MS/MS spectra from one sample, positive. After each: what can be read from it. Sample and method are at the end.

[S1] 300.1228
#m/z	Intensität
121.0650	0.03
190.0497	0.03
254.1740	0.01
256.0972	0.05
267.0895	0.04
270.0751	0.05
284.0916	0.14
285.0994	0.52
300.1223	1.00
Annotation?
Ion formula C17H18NO4+; adduct and structure open. Collision energy 27.5.
Peak formulas, by exact mass: 121.0650 = C8H9O+; 190.0497 = C10H8NO3+; 256.0972 = C15H14NO3+ loss of C2H4O; 284.0916 = C16H14NO4+ loss of CH4; 285.0994 = C16H15NO4+•; 300.1223 = C17H18NO4+ (precursor)

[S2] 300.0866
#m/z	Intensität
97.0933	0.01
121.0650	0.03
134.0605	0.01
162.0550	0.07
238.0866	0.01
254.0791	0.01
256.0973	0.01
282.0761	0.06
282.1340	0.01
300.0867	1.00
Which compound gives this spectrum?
C16H14NO5+; most likely C16H13NO5 as [M+H]+. No structure assigned. Collision energy 27.5.
Peak formulas, by exact mass: 121.0650 = C8H9O+; 134.0605 = C8H8NO+; 162.0550 = C9H8NO2+; 238.0866 = C15H12NO2+ loss of CH2O3; 256.0973 = C15H14NO3+ loss of CO2; 282.0761 = C16H12NO4+ loss of H2O; 300.0867 = C16H14NO5+ (precursor)

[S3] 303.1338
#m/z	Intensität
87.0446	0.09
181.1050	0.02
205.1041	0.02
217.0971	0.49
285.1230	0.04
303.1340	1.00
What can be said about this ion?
C16H19N2O4+; most likely C16H18N2O4 as [M+H]+. No structure assigned. Collision energy 27.5.
Peak formulas, by exact mass: 87.0446 = C4H7O2+; 217.0971 = C12H13N2O2+ loss of C4H6O2; 285.1230 = C16H17N2O3+ loss of H2O; 303.1340 = C16H19N2O4+ (precursor)

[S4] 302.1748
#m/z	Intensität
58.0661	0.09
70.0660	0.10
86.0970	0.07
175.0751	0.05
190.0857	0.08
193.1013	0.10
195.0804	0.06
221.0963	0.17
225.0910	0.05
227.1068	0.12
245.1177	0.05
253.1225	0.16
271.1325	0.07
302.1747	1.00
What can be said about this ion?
C18H24NO3+; most likely C18H23NO3 as [M+H]+. No structure assigned. Collision energy 27.5.
Peak formulas, by exact mass: 58.0661 = C3H8N+; 70.0660 = C4H8N+; 86.0970 = C5H12N+; 175.0751 = C11H11O2+; 190.0857 = C11H12NO2+; 193.1013 = C15H13+; 221.0963 = C16H13O+ loss of C2H11NO2; 225.0910 = C15H13O2+ loss of C3H11NO; 227.1068 = C15H15O2+ loss of C3H9NO; 245.1177 = C15H17O3+ loss of C3H7N; 253.1225 = C17H17O2+ loss of CH7NO; 271.1325 = C17H19O3+ loss of CH5N; 302.1747 = C18H24NO3+ (precursor)

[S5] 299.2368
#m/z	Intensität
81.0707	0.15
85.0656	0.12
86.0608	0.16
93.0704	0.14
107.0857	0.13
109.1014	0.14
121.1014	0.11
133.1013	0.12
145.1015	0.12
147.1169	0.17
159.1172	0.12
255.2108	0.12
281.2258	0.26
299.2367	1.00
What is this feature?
Ion formula C21H31O+; adduct and structure open. Collision energy 27.5.
Peak formulas, by exact mass: 81.0707 = C6H9+; 85.0656 = C5H9O+; 93.0704 = C7H9+; 107.0857 = C8H11+; 109.1014 = C8H13+; 121.1014 = C9H13+; 133.1013 = C10H13+; 145.1015 = C11H13+; 147.1169 = C11H15+; 159.1172 = C12H15+; 255.2108 = C19H27+ loss of C2H4O; 281.2258 = C21H29+ loss of H2O; 299.2367 = C21H31O+ (precursor)
Chance of each structure for C21H32O2 [M+H-H2O]+: 21% 5beta-pregnan-3,20-dione, CC(=O)C1CCC2C3CCC4CC(=O)CCC4(C)C3CCC12C; 7% CC(=O)C1CCC2C3CC=C4CCCCC4(C)C3C(O)CC12C; 3% CC(=O)C1CCC2C3CCC4CC=CCC4(C)C3CC(O)C12C (in silico); 69% other

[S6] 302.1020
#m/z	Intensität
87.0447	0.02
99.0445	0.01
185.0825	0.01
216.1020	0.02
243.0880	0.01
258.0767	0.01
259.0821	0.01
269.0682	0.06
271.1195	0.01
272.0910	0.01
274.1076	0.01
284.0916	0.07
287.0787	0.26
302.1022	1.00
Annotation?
C16H16NO5+; most likely C16H15NO5 as [M+H]+. No structure assigned. Collision energy 27.5.
Peak formulas, by exact mass: 87.0447 = C4H7O2+; 216.1020 = C13H14NO2+ loss of C3H2O3; 269.0682 = C15H11NO4+•; 284.0916 = C16H14NO4+ loss of H2O; 287.0787 = C15H13NO5+•; 302.1022 = C16H16NO5+ (precursor)

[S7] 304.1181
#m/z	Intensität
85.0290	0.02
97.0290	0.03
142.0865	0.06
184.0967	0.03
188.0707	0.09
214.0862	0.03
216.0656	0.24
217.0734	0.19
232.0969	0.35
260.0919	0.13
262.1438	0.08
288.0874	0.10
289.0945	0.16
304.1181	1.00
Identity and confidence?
Best ion formula, uncertain: C16H18NO5+. Collision energy 27.5.
Peak formulas, by exact mass: 85.0290 = C4H5O2+; 97.0290 = C5H5O2+; 142.0865 = C7H12NO2+; 184.0967 = C9H14NO3+; 188.0707 = C11H10NO2+; 214.0862 = C13H12NO2+ loss of C3H6O3; 216.0656 = C12H10NO3+ loss of C4H8O2; 217.0734 = C12H11NO3+•; 232.0969 = C13H14NO3+ loss of C3H4O2; 260.0919 = C14H14NO4+ loss of C2H4O; 288.0874 = C15H14NO5+ loss of CH4; 289.0945 = C15H15NO5+•; 304.1181 = C16H18NO5+ (precursor)

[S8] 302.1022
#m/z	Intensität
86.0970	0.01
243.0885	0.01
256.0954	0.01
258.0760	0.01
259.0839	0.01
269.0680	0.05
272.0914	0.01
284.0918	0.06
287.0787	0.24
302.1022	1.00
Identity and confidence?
C16H16NO5+; most likely C16H15NO5 as [M+H]+. No structure assigned. Collision energy 27.5.
Peak formulas, by exact mass: 258.0760 = C14H12NO4+ loss of C2H4O; 269.0680 = C15H11NO4+•; 272.0914 = C15H14NO4+ loss of CH2O; 284.0918 = C16H14NO4+ loss of H2O; 287.0787 = C15H13NO5+•; 302.1022 = C16H16NO5+ (precursor)

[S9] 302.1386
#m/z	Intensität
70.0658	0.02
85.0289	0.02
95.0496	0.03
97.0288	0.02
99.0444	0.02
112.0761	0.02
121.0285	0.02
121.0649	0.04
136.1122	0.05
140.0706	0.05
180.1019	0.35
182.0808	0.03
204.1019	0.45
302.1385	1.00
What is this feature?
Ion formula C17H20NO4+; adduct and structure open. Collision energy 27.5.
Peak formulas, by exact mass: 70.0658 = C4H8N+; 85.0289 = C4H5O2+; 95.0496 = C6H7O+; 97.0288 = C5H5O2+; 99.0444 = C5H7O2+; 112.0761 = C6H10NO+; 121.0285 = C7H5O2+; 121.0649 = C8H9O+; 136.1122 = C9H14N+; 140.0706 = C7H10NO2+; 180.1019 = C10H14NO2+; 182.0808 = C9H12NO3+; 204.1019 = C12H14NO2+ loss of C5H6O2; 302.1385 = C17H20NO4+ (precursor)

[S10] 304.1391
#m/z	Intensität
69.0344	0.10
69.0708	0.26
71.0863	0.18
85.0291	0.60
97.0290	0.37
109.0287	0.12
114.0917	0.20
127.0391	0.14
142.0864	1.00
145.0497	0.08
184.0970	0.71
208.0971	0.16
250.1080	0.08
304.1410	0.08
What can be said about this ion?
Ion formula C13H22NO7+; adduct and structure open. Collision energy 27.5.
Peak formulas, by exact mass: 69.0344 = C4H5O+; 69.0708 = C5H9+; 71.0863 = C5H11+; 85.0291 = C4H5O2+; 97.0290 = C5H5O2+; 109.0287 = C6H5O2+; 114.0917 = C6H12NO+; 127.0391 = C6H7O3+; 142.0864 = C7H12NO2+; 145.0497 = C6H9O4+; 184.0970 = C9H14NO3+; 208.0971 = C11H14NO3+ loss of C2H8O4; 250.1080 = C13H16NO4+ loss of 3 H2O; 304.1410 = C13H22NO7+ (precursor)

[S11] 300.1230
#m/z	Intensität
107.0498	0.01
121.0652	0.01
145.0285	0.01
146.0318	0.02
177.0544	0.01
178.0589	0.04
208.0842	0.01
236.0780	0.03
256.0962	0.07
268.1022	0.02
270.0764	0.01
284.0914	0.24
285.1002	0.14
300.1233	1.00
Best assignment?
Ion formula C17H18NO4+; adduct and structure open. Collision energy 27.5.
Peak formulas, by exact mass: 121.0652 = C8H9O+; 177.0544 = C10H9O3+; 256.0962 = C15H14NO3+ loss of C2H4O; 270.0764 = C15H12NO4+ loss of C2H6; 284.0914 = C16H14NO4+ loss of CH4; 285.1002 = C16H15NO4+•; 300.1233 = C17H18NO4+ (precursor)

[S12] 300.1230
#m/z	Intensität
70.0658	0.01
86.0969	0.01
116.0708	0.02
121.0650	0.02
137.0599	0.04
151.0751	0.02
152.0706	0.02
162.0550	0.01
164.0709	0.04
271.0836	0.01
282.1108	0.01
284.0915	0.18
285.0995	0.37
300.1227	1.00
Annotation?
Ion formula C17H18NO4+; adduct and structure open. Collision energy 27.5.
Peak formulas, by exact mass: 116.0708 = C5H10NO2+; 121.0650 = C8H9O+; 137.0599 = C8H9O2+; 151.0751 = C9H11O2+; 152.0706 = C8H10NO2+; 162.0550 = C9H8NO2+; 164.0709 = C9H10NO2+; 284.0915 = C16H14NO4+ loss of CH4; 285.0995 = C16H15NO4+•; 300.1227 = C17H18NO4+ (precursor)

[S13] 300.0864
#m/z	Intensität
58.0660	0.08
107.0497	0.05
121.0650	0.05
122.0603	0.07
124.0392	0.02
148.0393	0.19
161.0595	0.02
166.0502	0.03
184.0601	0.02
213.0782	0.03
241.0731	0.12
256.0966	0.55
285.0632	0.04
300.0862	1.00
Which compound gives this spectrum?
Ion formula C16H14NO5+; adduct and structure open. Collision energy 27.5.
Peak formulas, by exact mass: 107.0497 = C7H7O+; 121.0650 = C8H9O+; 122.0603 = C7H8NO+; 148.0393 = C8H6NO2+; 166.0502 = C8H8NO3+; 241.0731 = C14H11NO3+•; 256.0966 = C15H14NO3+ loss of CO2; 300.0862 = C16H14NO5+ (precursor)

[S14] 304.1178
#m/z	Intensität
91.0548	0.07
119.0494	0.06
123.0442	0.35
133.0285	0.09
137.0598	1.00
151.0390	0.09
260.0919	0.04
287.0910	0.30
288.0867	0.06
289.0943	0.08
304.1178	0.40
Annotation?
Ion formula C16H18NO5+; adduct and structure open. Collision energy 27.5.
Peak formulas, by exact mass: 91.0548 = C7H7+; 119.0494 = C8H7O+; 123.0442 = C7H7O2+; 133.0285 = C8H5O2+; 137.0598 = C8H9O2+; 151.0390 = C8H7O3+; 260.0919 = C14H14NO4+ loss of C2H4O; 287.0910 = C16H15O5+ loss of NH3; 288.0867 = C15H14NO5+ loss of CH4; 304.1178 = C16H18NO5+ (precursor)

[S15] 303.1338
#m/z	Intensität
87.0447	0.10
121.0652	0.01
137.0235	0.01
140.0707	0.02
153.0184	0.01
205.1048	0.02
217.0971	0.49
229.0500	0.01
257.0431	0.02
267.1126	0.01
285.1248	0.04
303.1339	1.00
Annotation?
C16H19N2O4+; most likely C16H18N2O4 as [M+H]+. No structure assigned. Collision energy 27.5.
Peak formulas, by exact mass: 87.0447 = C4H7O2+; 217.0971 = C12H13N2O2+ loss of C4H6O2; 285.1248 = C16H17N2O3+ loss of H2O; 303.1339 = C16H19N2O4+ (precursor)

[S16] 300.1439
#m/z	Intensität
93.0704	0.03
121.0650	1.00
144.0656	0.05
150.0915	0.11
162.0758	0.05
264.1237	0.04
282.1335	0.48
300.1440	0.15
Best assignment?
C14H22NO6+; most likely C14H21NO6 as [M+H]+. No structure assigned. Collision energy 27.5.
Peak formulas, by exact mass: 121.0650 = C8H9O+; 144.0656 = C6H10NO3+; 150.0915 = C9H12NO+; 162.0758 = C6H12NO4+; 264.1237 = C14H18NO4+ loss of 2 H2O; 282.1335 = C14H20NO5+ loss of H2O; 300.1440 = C14H22NO6+ (precursor)
Chance of each structure for C14H21NO6 [M+H]+: 6% Oc1ccc(CCNCC2(O)OCC(O)C(O)C2O)cc1 (in silico); 5% OCC1OC(O)(CNCCc2ccc(O)cc2)C(O)C1O (in silico); 89% other

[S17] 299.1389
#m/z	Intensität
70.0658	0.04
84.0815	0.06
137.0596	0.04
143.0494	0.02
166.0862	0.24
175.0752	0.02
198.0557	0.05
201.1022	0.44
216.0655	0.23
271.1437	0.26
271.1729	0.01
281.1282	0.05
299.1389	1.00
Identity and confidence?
C17H19N2O3+; most likely C17H18N2O3 as [M+H]+. No structure assigned. Collision energy 27.5.
Peak formulas, by exact mass: 70.0658 = C4H8N+; 84.0815 = C5H10N+; 137.0596 = C8H9O2+; 143.0494 = C10H7O+; 166.0862 = C9H12NO2+; 175.0752 = C11H11O2+; 198.0557 = C12H8NO2+; 201.1022 = C12H13N2O+ loss of C5H6O2; 216.0655 = C12H10NO3+ loss of C5H9N; 271.1437 = C16H19N2O2+ loss of CO; 281.1282 = C17H17N2O2+ loss of H2O; 299.1389 = C17H19N2O3+ (precursor)

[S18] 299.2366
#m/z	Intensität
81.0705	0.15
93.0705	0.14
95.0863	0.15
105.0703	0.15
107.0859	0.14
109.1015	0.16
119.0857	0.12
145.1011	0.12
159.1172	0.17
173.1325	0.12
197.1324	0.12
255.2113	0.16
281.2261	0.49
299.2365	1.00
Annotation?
Ion formula C21H31O+; adduct and structure open. Likely class: Steroids and steroid derivatives. Collision energy 27.5.
Peak formulas, by exact mass: 81.0705 = C6H9+; 93.0705 = C7H9+; 95.0863 = C7H11+; 105.0703 = C8H9+; 107.0859 = C8H11+; 109.1015 = C8H13+; 119.0857 = C9H11+; 145.1011 = C11H13+; 159.1172 = C12H15+; 173.1325 = C13H17+; 197.1324 = C15H17+; 255.2113 = C19H27+ loss of C2H4O; 281.2261 = C21H29+ loss of H2O; 299.2365 = C21H31O+ (precursor)

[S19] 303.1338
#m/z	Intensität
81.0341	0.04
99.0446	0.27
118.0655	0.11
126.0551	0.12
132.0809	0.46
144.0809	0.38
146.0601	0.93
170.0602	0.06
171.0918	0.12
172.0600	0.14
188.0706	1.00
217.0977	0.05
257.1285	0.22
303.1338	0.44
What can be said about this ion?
C16H19N2O4+; most likely C16H18N2O4 as [M+H]+. No structure assigned. Likely class: Carboxylic acids and derivatives. Collision energy 27.5.
Peak formulas, by exact mass: 81.0341 = C5H5O+; 99.0446 = C5H7O2+; 118.0655 = C8H8N+; 126.0551 = C6H8NO2+; 132.0809 = C9H10N+; 144.0809 = C10H10N+; 146.0601 = C9H8NO+; 170.0602 = C11H8NO+; 171.0918 = C11H11N2+; 172.0600 = C7H10NO4+; 188.0706 = C11H10NO2+; 217.0977 = C12H13N2O2+ loss of C4H6O2; 257.1285 = C15H17N2O2+ loss of CH2O2; 303.1338 = C16H19N2O4+ (precursor)

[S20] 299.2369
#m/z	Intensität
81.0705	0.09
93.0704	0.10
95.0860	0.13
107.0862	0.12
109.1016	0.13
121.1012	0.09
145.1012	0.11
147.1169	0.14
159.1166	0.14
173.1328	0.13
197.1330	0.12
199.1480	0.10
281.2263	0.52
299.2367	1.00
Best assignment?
Ion formula C21H31O+; adduct and structure open. Likely class: Steroids and steroid derivatives. Collision energy 27.5.
Peak formulas, by exact mass: 81.0705 = C6H9+; 93.0704 = C7H9+; 95.0860 = C7H11+; 107.0862 = C8H11+; 109.1016 = C8H13+; 121.1012 = C9H13+; 145.1012 = C11H13+; 147.1169 = C11H15+; 159.1166 = C12H15+; 173.1328 = C13H17+; 197.1330 = C15H17+; 199.1480 = C15H19+; 281.2263 = C21H29+ loss of H2O; 299.2367 = C21H31O+ (precursor)
Chance of each structure: 15% 5beta-pregnan-3,20-dione, CC(=O)C1CCC2C3CCC4CC(=O)CCC4(C)C3CCC12C as [M+H-H2O]+; 4% C=C1CCCCC1=CC=C1CCCC2(C)C(C(C)=O)CCC12 as [M+H]+; 3% CC(=O)C1(O)CCC2C3CCC4CCC=CC4(C)C3CCC21C as [M+H-H2O]+; 78% other

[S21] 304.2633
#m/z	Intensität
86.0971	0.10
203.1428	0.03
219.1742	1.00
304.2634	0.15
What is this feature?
C20H34NO+; most likely C20H33NO as [M+H]+. No structure assigned. Collision energy 27.5.
Peak formulas, by exact mass: 86.0971 = C5H12N+; 219.1742 = C15H23O+ loss of C5H11N; 304.2634 = C20H34NO+ (precursor)
Chance of each structure for C20H33NO [M+H]+: 39% 2,6-ditert-butyl-4-(piperidin-1-ylmethyl)phenol, CC(C)(C)c1cc(CN2CCCCC2)cc(C(C)(C)C)c1O; 4% 2,6-ditert-butyl-4-[(cyclopentylamino)methyl]phenol, CC(C)(C)c1cc(CNC2CCCC2)cc(C(C)(C)C)c1O; 57% other

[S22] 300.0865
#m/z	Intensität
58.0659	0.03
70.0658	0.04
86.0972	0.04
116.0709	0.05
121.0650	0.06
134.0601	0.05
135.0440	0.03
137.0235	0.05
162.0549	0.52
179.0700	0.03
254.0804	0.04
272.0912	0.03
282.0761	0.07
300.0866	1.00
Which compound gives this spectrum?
C16H14NO5+; most likely C16H13NO5 as [M+H]+. No structure assigned. Collision energy 27.5.
Peak formulas, by exact mass: 70.0658 = C4H8N+; 121.0650 = C8H9O+; 134.0601 = C8H8NO+; 135.0440 = C8H7O2+; 137.0235 = C7H5O3+; 162.0549 = C9H8NO2+; 179.0700 = C10H11O3+; 254.0804 = C15H12NO3+ loss of CH2O2; 272.0912 = C15H14NO4+ loss of CO; 282.0761 = C16H12NO4+ loss of H2O; 300.0866 = C16H14NO5+ (precursor)
Chance of each structure for C16H13NO5 [M+H]+: 13% O=C(C1=NCCc2cc(O)c(O)cc21)c1ccc(O)c(O)c1 (in silico); 87% other

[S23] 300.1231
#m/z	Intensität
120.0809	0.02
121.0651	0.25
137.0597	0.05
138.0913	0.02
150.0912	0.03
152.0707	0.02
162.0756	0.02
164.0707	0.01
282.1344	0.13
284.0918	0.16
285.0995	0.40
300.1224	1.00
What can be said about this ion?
Ion formula C17H18NO4+; adduct and structure open. Collision energy 27.5.
Peak formulas, by exact mass: 121.0651 = C8H9O+; 137.0597 = C8H9O2+; 138.0913 = C8H12NO+; 150.0912 = C9H12NO+; 152.0707 = C8H10NO2+; 162.0756 = C6H12NO4+; 284.0918 = C16H14NO4+ loss of CH4; 285.0995 = C16H15NO4+•; 300.1224 = C17H18NO4+ (precursor)

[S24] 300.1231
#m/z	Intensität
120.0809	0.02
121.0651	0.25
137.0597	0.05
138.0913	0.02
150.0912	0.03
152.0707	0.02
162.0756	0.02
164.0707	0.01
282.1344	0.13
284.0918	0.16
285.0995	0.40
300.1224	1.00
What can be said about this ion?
Ion formula C17H18NO4+; adduct and structure open. Collision energy 27.5.
Peak formulas, by exact mass: 121.0651 = C8H9O+; 137.0597 = C8H9O2+; 138.0913 = C8H12NO+; 150.0912 = C9H12NO+; 152.0707 = C8H10NO2+; 162.0756 = C6H12NO4+; 284.0918 = C16H14NO4+ loss of CH4; 285.0995 = C16H15NO4+•; 300.1224 = C17H18NO4+ (precursor)

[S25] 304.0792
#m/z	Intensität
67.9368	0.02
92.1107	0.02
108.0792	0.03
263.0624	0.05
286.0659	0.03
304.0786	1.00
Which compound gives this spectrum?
Not annotated. Collision energy 27.5.

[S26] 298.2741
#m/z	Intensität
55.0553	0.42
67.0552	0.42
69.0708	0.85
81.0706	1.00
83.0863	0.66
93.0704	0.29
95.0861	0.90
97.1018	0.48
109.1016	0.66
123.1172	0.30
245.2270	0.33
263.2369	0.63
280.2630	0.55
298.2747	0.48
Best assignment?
Ion formula C18H36NO2+; adduct and structure open. Collision energy 27.5.
Peak formulas, by exact mass: 67.0552 = C5H7+; 69.0708 = C5H9+; 81.0706 = C6H9+; 83.0863 = C6H11+; 93.0704 = C7H9+; 95.0861 = C7H11+; 97.1018 = C7H13+; 109.1016 = C8H13+; 123.1172 = C9H15+; 245.2270 = C18H29+ loss of 2 H2O + NH3; 263.2369 = C18H31O+ loss of H2O + NH3; 280.2630 = C18H34NO+ loss of H2O; 298.2747 = C18H36NO2+ (precursor)

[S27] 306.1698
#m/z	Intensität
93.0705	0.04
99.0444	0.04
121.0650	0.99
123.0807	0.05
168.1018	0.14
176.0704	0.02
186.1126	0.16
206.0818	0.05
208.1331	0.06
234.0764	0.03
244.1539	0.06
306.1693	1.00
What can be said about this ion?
Ion formula C17H24NO4+; adduct and structure open. Collision energy 27.5.
Peak formulas, by exact mass: 93.0705 = C7H9+; 99.0444 = C5H7O2+; 121.0650 = C8H9O+; 123.0807 = C8H11O+; 168.1018 = C9H14NO2+; 186.1126 = C9H16NO3+; 206.0818 = C11H12NO3+; 208.1331 = C12H18NO2+ loss of C5H6O2; 306.1693 = C17H24NO4+ (precursor)

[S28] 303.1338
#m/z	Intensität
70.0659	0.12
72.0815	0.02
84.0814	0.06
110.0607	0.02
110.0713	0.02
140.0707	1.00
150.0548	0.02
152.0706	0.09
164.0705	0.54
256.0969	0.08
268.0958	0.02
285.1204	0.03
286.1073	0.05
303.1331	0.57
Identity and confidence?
C16H19N2O4+; most likely C16H18N2O4 as [M+H]+. No structure assigned. Collision energy 27.5.
Peak formulas, by exact mass: 70.0659 = C4H8N+; 84.0814 = C5H10N+; 140.0707 = C7H10NO2+; 152.0706 = C8H10NO2+; 164.0705 = C9H10NO2+; 256.0969 = C15H14NO3+ loss of CH5NO; 286.1073 = C16H16NO4+ loss of NH3; 303.1331 = C16H19N2O4+ (precursor)
Chance of each structure for C16H18N2O4 [M+H]+: 41% Cc1ncc(CO)c(C2NCCc3cc(O)c(O)cc32)c1O; 4% Cc1cc(O)c(C2NCCc3cc(O)c(O)cc32)c(=O)n1C (in silico); 55% other

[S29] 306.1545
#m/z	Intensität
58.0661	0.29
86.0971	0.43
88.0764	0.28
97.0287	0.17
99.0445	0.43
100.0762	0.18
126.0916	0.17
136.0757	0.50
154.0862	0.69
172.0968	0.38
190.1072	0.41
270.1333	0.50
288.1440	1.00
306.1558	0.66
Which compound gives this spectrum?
C13H24NO7+; most likely C13H23NO7 as [M+H]+. No structure assigned. Collision energy 27.5.
Peak formulas, by exact mass: 58.0661 = C3H8N+; 86.0971 = C5H12N+; 88.0764 = C4H10NO+; 97.0287 = C5H5O2+; 99.0445 = C5H7O2+; 100.0762 = C5H10NO+; 126.0916 = C7H12NO+; 136.0757 = C8H10NO+; 154.0862 = C8H12NO2+; 172.0968 = C8H14NO3+; 190.1072 = C8H16NO4+; 270.1333 = C13H20NO5+ loss of 2 H2O; 288.1440 = C13H22NO6+ loss of H2O; 306.1558 = C13H24NO7+ (precursor)

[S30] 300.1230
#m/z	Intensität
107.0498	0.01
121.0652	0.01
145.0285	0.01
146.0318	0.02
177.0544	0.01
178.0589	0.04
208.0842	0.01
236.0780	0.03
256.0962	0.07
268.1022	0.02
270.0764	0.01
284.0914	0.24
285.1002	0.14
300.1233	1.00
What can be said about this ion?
Ion formula C17H18NO4+; adduct and structure open. Collision energy 27.5.
Peak formulas, by exact mass: 121.0652 = C8H9O+; 177.0544 = C10H9O3+; 256.0962 = C15H14NO3+ loss of C2H4O; 270.0764 = C15H12NO4+ loss of C2H6; 284.0914 = C16H14NO4+ loss of CH4; 285.1002 = C16H15NO4+•; 300.1233 = C17H18NO4+ (precursor)

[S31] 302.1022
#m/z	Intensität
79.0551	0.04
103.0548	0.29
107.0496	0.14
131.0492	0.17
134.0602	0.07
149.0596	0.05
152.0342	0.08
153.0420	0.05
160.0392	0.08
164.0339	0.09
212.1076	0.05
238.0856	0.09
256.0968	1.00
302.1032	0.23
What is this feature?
C16H16NO5+; most likely C16H15NO5 as [M+H]+. No structure assigned. Likely class: Carboxylic acids and derivatives. Collision energy 27.5.
Peak formulas, by exact mass: 79.0551 = C6H7+; 103.0548 = C8H7+; 107.0496 = C7H7O+; 131.0492 = C9H7O+; 134.0602 = C8H8NO+; 149.0596 = C9H9O2+; 152.0342 = C7H6NO3+; 160.0392 = C9H6NO2+; 164.0339 = C8H6NO3+; 212.1076 = C14H14NO+ loss of C2H2O4; 238.0856 = C15H12NO2+ loss of CH2O2 + H2O; 256.0968 = C15H14NO3+ loss of CH2O2; 302.1032 = C16H16NO5+ (precursor)
Chance of each structure for C16H15NO5 [M+H]+: 14% O=C(O)c1ccc(O)c(NC(Cc2ccccc2)C(=O)O)c1; 86% other

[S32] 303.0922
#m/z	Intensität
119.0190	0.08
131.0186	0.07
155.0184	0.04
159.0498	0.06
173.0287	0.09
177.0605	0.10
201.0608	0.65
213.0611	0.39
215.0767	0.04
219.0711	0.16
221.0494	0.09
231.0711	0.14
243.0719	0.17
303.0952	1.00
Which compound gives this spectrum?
No confident match or formula. Collision energy 27.5.

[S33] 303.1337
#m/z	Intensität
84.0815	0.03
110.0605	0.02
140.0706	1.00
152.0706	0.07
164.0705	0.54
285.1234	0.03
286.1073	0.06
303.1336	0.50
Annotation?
C16H19N2O4+; most likely C16H18N2O4 as [M+H]+. No structure assigned. Collision energy 27.5.
Peak formulas, by exact mass: 140.0706 = C7H10NO2+; 152.0706 = C8H10NO2+; 164.0705 = C9H10NO2+; 286.1073 = C16H16NO4+ loss of NH3; 303.1336 = C16H19N2O4+ (precursor)
Chance of each structure for C16H18N2O4 [M+H]+: 41% Cc1ncc(CO)c(C2NCCc3cc(O)c(O)cc32)c1O; 4% Cc1cc(O)c(C2NCCc3cc(O)c(O)cc32)c(=O)n1C (in silico); 55% other

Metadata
Study organism: Coptis chinensis
Instrument: Q Exactive
Study: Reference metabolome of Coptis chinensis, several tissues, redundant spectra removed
